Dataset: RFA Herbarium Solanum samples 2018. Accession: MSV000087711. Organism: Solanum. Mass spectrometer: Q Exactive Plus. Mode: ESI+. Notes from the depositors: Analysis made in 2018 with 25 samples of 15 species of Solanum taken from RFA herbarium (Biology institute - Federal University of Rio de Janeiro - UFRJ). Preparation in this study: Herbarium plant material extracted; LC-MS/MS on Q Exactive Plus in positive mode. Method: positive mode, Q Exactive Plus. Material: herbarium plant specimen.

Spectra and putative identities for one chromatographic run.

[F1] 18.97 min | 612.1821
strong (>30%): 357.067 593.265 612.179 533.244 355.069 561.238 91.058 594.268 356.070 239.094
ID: No annotation.

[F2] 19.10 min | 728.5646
strong (>30%): 276.268 [C19H34N+] 548.503 [C35H66NO3+ (C6H12O6 lost)] 710.553 [C41H76NO8+ (H2O lost)] 530.493 [C35H64NO2+ (C6H14O7 lost)]
medium (5-30%): 259.243 [C19H31+] 272.257 [C16H34NO2+] 56.050 [C3H6N+] 294.278 [C19H36NO+] 95.086 [C7H11+] 60.045 [C2H6NO+]
ID: C41H78NO9+; most likely C41H77NO9 as [M+H]+. No structure assigned. Confidence 0.98.

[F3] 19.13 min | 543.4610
strong (>30%): 507.440 [C32H59O4+ (2 H2O lost)] 489.429 [C32H57O3+ (3 H2O lost)] 525.449 [C32H61O5+ (H2O lost)]
medium (5-30%): 235.205 [C16H27O+] 95.086 [C7H11+] 135.116 [C10H15+] 121.101 [C9H13+] 237.220 [C16H29O+] 253.215 [C16H29O2+] 255.231
ID: C32H63O6+; most likely C32H62O6 as [M+H]+. No structure assigned. Confidence 0.97.

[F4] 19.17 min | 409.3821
strong (>30%): 409.382 [C30H49+ precursor] 95.086 [C7H11+]
medium (5-30%): 109.101 [C8H13+] 268.181 81.070 [C6H9+] 267.174 123.117 [C9H15+] 83.086 [C6H11+] 149.132 [C11H17+] 69.070 [C5H9+]
ID: Composition C30H49+; not identified further. Confidence 1.00.

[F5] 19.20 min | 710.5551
strong (>30%): 276.268 [C19H34N+] 710.555 [C41H76NO8+ precursor] 530.492 [C35H64NO2+ (C6H12O6 lost)]
medium (5-30%): 259.241 [C19H31+] 272.258 [C16H34NO2+] 548.503 [C35H66NO3+ (C6H10O5 lost)] 532.506 294.279 [C19H36NO+] 368.315 [C22H42NO3+] 56.050 [C3H6N+]
ID: Composition C41H76NO8+; not identified further. Class: Sphingolipids. Confidence 1.00.

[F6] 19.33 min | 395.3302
strong (>30%): 395.329 [C28H43O+ precursor]
medium (5-30%): 203.179 [C15H23+ (C13H20O lost)] 95.086 [C7H11+] 81.070 [C6H9+] 187.148 [C14H19+] 109.101 [C8H13+] 147.117 [C11H15+] 377.319 [C28H41+ (H2O lost)] 135.117 [C10H15+] 121.101 [C9H13+]
ID: Composition C28H43O+; not identified further. Confidence 0.97.

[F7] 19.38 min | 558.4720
strong (>30%): 505.424 [C32H57O4+ (2 H2O + NH3 lost)]
medium (5-30%): 523.430 235.205 [C16H27O+] 135.117 [C10H15+] 217.195 [C16H25+] 487.413 [C32H55O3+ (H9NO3 lost)] 541.441 95.086 [C7H11+] 121.101 [C9H13+] 81.070 [C6H9+]
ID: C32H64NO6+; most likely C32H60O6 as [M+NH4]+. No structure assigned. Confidence 0.94.
Candidates for C32H60O6 [M+NH4]+, with the chance of each: 15% Malyngolide dimer, CCCCCCCCCC1(CO)CCC(C)C(=O)OC(CO)(CCCCCCCCC)CCC(C)C(=O)O1 | 85% other

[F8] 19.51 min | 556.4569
strong (>30%): 521.419 [C32H57O5+ (H2O + NH3 lost)] 251.200 [C16H27O2+]
medium (5-30%): 503.409 [C32H55O4+ (2 H2O + NH3 lost)] 269.211 [C16H29O3+] 95.086 [C7H11+] 233.189 [C16H25O+] 539.430 [C32H59O6+ (NH3 lost)] 485.399 [C32H53O3+ (H9NO3 lost)] 109.101 [C8H13+] 235.205 [C16H27O+]
ID: C32H62NO6+; most likely C32H58O6 as [M+NH4]+. No structure assigned. Confidence 0.98.

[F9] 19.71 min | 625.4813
strong (>30%): 181.122 [C11H17O2+] 625.477 [C40H65O5+ precursor] 301.179 [C19H25O3+]
medium (5-30%): 111.044 [C6H7O2+] 319.190 [C19H27O4+] 163.111 [C11H15O+] 135.116 [C10H15+] 607.470 [C40H63O4+ (H2O lost)] 95.086 [C7H11+] 427.356 [C29H47O2+ (C11H18O3 lost)]
ID: Tentative composition C40H65O5+. Confidence 0.78.

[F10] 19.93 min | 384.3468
strong (>30%): 338.341 [C22H44NO+ (CH2O2 lost)]
medium (5-30%): 321.314 [C22H41O+ (CH5NO2 lost)] 97.102 [C7H13+] 83.086 [C6H11+] 303.304 [C22H39+ (CH7NO3 lost)] 95.086 [C7H11+]
weak (<5%): 135.116 [C10H15+] 100.076 [C5H10NO+] 109.101 [C8H13+] 57.070
ID: C23H46NO3+; most likely C23H45NO3 as [M+H]+. No structure assigned. Class: Fatty Acyls. Confidence 0.95.

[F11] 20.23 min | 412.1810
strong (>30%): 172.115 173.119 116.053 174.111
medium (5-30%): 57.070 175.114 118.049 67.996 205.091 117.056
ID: No annotation.

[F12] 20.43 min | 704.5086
strong (>30%): 505.424 [C32H57O4+ (C9H13NO4 lost)] 147.044 [C9H7O2+]
medium (5-30%): 235.205 [C16H27O+] 253.215 [C16H29O2+] 523.434 [C32H59O5+ (C9H11NO3 lost)] 271.225 217.194 [C16H25+] 487.412 135.117 [C10H15+] 121.101 [C9H13+]
ID: C41H70NO8+; most likely C41H66O8 as [M+NH4]+. No structure assigned. Confidence 0.96.

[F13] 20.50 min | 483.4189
strong (>30%): 483.420 [C33H55O2+ precursor] 121.101 [C9H13+] 109.101 [C8H13+] 95.086 [C7H11+] 465.409 [C33H53O+ (H2O lost)] 135.117 [C10H15+] 149.132 [C11H17+] 81.070 [C6H9+] 139.111 [C9H15O+] 107.086 [C8H11+]
ID: Composition C33H55O2+; not identified further. Confidence 0.97.

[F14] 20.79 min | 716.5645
strong (>30%): 264.268 [C18H34N+] 698.555 536.503 [C34H66NO3+ (C6H12O6 lost)]
medium (5-30%): 518.493 252.268 [C17H34N+] 282.279 [C18H36NO+] 95.086 81.070 107.086 670.471
ID: [M+H]+ of C40H77NO9. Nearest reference: HexCer 34:1;O3; the fit is partial.

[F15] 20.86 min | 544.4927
strong (>30%): 271.226 [C16H31O3+] 253.215 [C16H29O2+] 235.205 [C16H27O+] 217.195 [C16H25+]
medium (5-30%): 97.101 [C7H13+] 95.086 [C7H11+] 83.086 [C6H11+] 81.070 [C6H9+] 109.101 [C8H13+] 135.116 [C10H15+]
ID: Tentative composition C32H66NO5+. This ion alone may not settle the call. Confidence 0.85.

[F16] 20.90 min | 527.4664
strong (>30%): 253.215 [C16H29O2+] 235.205 [C16H27O+] 271.226 [C16H31O3+] 217.194 [C16H25+] 97.101 [C7H13+]
medium (5-30%): 111.117 [C8H15+] 95.086 [C7H11+] 83.086 [C6H11+] 81.070 [C6H9+] 69.070 [C5H9+]
ID: Tentative composition C32H63O5+. Confidence 0.89.

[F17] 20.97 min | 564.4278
strong (>30%): 120.995 [C3H5O3S+]
medium (5-30%): 193.016 [C6H9O5S+] 289.182 [C15H29O3S+] 263.164 [C16H23O3+] 379.213 [C18H35O6S+ (C12H27N lost)] 211.027 [C6H11O6S+] 547.401 [C30H59O6S+ (NH3 lost)] 102.985 [C3H3O2S+] 71.086 [C5H11+] 57.070 [C4H9+]
ID: Composition C30H62NO6S+; not identified further. Class: Carboxylic acids and derivatives. Confidence 0.98.

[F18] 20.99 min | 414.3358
strong (>30%): 414.335 [C27H44NO2+ precursor] 111.044 [C6H7O2+] 108.081 [C7H10N+]
medium (5-30%): 167.106 [C10H15O2+] 181.122 [C11H17O2+] 237.184 [C15H25O2+ (C12H19N lost)] 251.199 [C16H27O2+ (C11H17N lost)] 223.169 [C14H23O2+ (C13H21N lost)] 195.138 [C12H19O2+] 209.153 [C13H21O2+]
ID: Composition C27H44NO2+; not identified further. Confidence 0.97.

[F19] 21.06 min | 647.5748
strong (>30%): 629.565 [C45H73O+ (H2O lost)] 95.086 [C7H11+] 81.070 [C6H9+] 109.101 [C8H13+] 647.570 [C45H75O2+ precursor] 123.117 [C9H15+] 149.132 [C11H17+] 135.116 [C10H15+] 121.101 [C9H13+]
medium (5-30%): 107.085 [C8H11+]
ID: Precursor ion composition C45H75O2+; no structure assigned.

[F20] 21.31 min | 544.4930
strong (>30%): 239.236 [C16H31O+] 491.445 [C32H59O3+ (2 H2O + NH3 lost)]
medium (5-30%): 95.086 [C7H11+] 253.216 [C16H29O2+] 509.455 [C32H61O4+ (H2O + NH3 lost)] 235.205 [C16H27O+] 109.101 [C8H13+] 57.070 [C4H9+] 81.070 [C6H9+] 83.086 [C6H11+]
ID: C32H66NO5+; most likely C32H62O5 as [M+NH4]+. No structure assigned. Confidence 0.99.

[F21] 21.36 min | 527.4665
strong (>30%): 239.236 [C16H31O+] 491.445 [C32H59O3+ (2 H2O lost)] 253.216 [C16H29O2+]
medium (5-30%): 235.205 [C16H27O+] 95.086 [C7H11+] 71.086 [C5H11+] 83.086 [C6H11+] 109.101 [C8H13+] 97.101 [C7H13+] 57.070 [C4H9+]
ID: C32H63O5+; most likely C32H62O5 as [M+H]+. No structure assigned. Confidence 0.78.

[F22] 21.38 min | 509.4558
strong (>30%): 239.236 [C16H31O+] 491.445 [C32H59O3+ (H2O lost)] 95.086 [C7H11+] 57.070 [C4H9+] 71.086 [C5H11+]
medium (5-30%): 83.086 [C6H11+] 253.216 [C16H29O2+] 235.205 [C16H27O+] 109.101 [C8H13+] 81.070 [C6H9+]
ID: Composition C32H61O4+; not identified further. Confidence 0.98.

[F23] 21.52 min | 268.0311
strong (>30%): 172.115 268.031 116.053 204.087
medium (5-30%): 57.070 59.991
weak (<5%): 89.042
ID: No confident match or formula.

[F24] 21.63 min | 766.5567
strong (>30%): 577.518 [C37H69O4+ (C3H12NO6P lost)]
medium (5-30%): 95.086 [C7H11+] 71.086 [C5H11+] 81.070 [C6H9+] 109.101 [C8H13+] 57.070 [C4H9+] 111.117 [C8H15+] 83.086 [C6H11+] 85.101 [C6H13+] 313.274 [C19H37O3+]
ID: PG 34:1, C40H77O10P, [M+NH4]+; phosphatidylglycerol (or its isomer BMP) by its class-specific fragments. Only the total of carbons and double bonds is known.

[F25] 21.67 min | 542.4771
strong (>30%): 269.210 [C16H29O3+] 251.200 [C16H27O2+]
medium (5-30%): 239.237 [C16H31O+] 95.086 [C7H11+] 109.101 [C8H13+] 57.070 [C4H9+] 507.440 [C32H59O4+ (H2O + NH3 lost)] 81.070 [C6H9+] 71.086 [C5H11+] 233.189 [C16H25O+]
ID: C32H64NO5+; most likely C32H60O5 as [M+NH4]+. No structure assigned. Confidence 0.99.

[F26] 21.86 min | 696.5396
strong (>30%): 262.252 [C18H32N+] 696.539 [C40H74NO8+ precursor] 516.476 [C34H62NO2+ (C6H12O6 lost)]
medium (5-30%): 250.252 [C17H32N+] 534.490 518.494 [C34H64NO2+ (C6H10O6 lost)] 280.263 [C18H34NO+]
weak (<5%): 245.226 [C18H29+] 504.479 121.101
ID: Composition C40H74NO8+; not identified further. Confidence 1.00.
